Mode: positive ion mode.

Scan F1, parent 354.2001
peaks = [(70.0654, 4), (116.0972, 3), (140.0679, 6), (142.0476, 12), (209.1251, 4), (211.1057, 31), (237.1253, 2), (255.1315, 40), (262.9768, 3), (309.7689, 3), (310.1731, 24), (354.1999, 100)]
C15H29N3NaO5+; most likely C15H29N3O5 as [M+Na]+. No structure assigned. It comes off at 1.8 min.
Peak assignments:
  70.0654: C4H8N+
  140.0679: C5H11NNaO2+
  142.0476: C4H9NNaO3+
  209.1251: C9H18N2NaO2+ (loss of C6H11NO3)
  211.1057: C8H16N2NaO3+ (loss of C7H13NO2)
  255.1315: C10H20N2NaO4+ (loss of C5H9NO)
  310.1731: C13H25N3NaO4+ (loss of C2H4O)
  354.1999: C15H29N3NaO5+ (precursor)

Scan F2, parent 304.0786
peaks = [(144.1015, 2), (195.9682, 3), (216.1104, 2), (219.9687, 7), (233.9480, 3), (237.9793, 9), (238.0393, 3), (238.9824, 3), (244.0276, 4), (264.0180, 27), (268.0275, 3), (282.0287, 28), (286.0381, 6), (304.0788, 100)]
Unknown. It comes off at 1.8 min.

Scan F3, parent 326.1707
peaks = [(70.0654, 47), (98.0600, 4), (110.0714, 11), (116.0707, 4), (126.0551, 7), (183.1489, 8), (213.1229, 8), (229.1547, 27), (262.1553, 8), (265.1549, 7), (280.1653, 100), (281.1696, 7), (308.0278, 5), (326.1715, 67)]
C15H24N3O5+; most likely C15H23N3O5 as [M+H]+. No structure assigned. It comes off at 1.8 min.
Peak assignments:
  70.0654: C4H8N+
  98.0600: C5H8NO+
  110.0714: C5H8N3+
  116.0707: C5H10NO2+
  126.0551: C6H8NO2+
  183.1489: C10H19N2O+ (loss of C5H5NO4)
  213.1229: C10H17N2O3+ (loss of C5H7NO2)
  229.1547: C11H21N2O3+ (loss of C4H3NO2)
  262.1553: C14H20N3O2+ (loss of CH2O2 + H2O)
  265.1549: C14H21N2O3+ (loss of CH3NO2)
  280.1653: C14H22N3O3+ (loss of CH2O2)
  326.1715: C15H24N3O5+ (precursor)

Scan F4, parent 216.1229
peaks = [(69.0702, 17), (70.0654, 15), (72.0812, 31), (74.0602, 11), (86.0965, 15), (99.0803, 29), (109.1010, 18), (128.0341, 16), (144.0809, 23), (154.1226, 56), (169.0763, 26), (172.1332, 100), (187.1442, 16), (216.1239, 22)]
C10H18NO4+; most likely C10H17NO4 as [M+H]+. No structure assigned. It comes off at 1.8 min.
Peak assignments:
  69.0702: C5H9+ (loss of C5H9NO4)
  70.0654: C4H8N+ (loss of C6H10O4)
  72.0812: C4H10N+ (loss of C6H8O4)
  74.0602: C3H8NO+ (loss of C7H10O3)
  86.0965: C5H12N+ (loss of C5H6O4)
  99.0803: C6H11O+ (loss of C4H7NO3)
  109.1010: C8H13+ (loss of C2H5NO4)
  128.0341: C5H6NO3+ (loss of C5H12O)
  144.0809: C10H10N+ (loss of H8O4)
  154.1226: C9H16NO+ (loss of CH2O3)
  172.1332: C9H18NO2+ (loss of CO2)
  216.1239: C10H18NO4+ (precursor)

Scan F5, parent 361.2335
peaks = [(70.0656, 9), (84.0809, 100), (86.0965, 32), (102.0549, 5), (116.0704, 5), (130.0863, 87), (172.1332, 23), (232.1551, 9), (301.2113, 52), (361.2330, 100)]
C17H33N2O6+; most likely C17H32N2O6 as [M+H]+. No structure assigned. Class: Carboxylic acids and derivatives. It comes off at 1.8 min.
Peak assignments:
  70.0656: C4H8N+
  84.0809: C5H10N+
  86.0965: C5H12N+
  102.0549: C4H8NO2+
  116.0704: C5H10NO2+
  130.0863: C6H12NO2+
  172.1332: C9H18NO2+ (loss of C8H15NO4)
  232.1551: C11H22NO4+ (loss of C6H11NO2)
  301.2113: C15H29N2O4+ (loss of C2H4O2)
  361.2330: C17H33N2O6+ (precursor)

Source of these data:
Sample origin: Homo sapiens
MS platform: Q Exactive
Preparation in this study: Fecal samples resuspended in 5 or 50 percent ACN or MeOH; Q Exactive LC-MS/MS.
Sample metadata: material: feces; extract: 5% methanol
Project: Fecal characterization test dataset
Tags: feces
Accession: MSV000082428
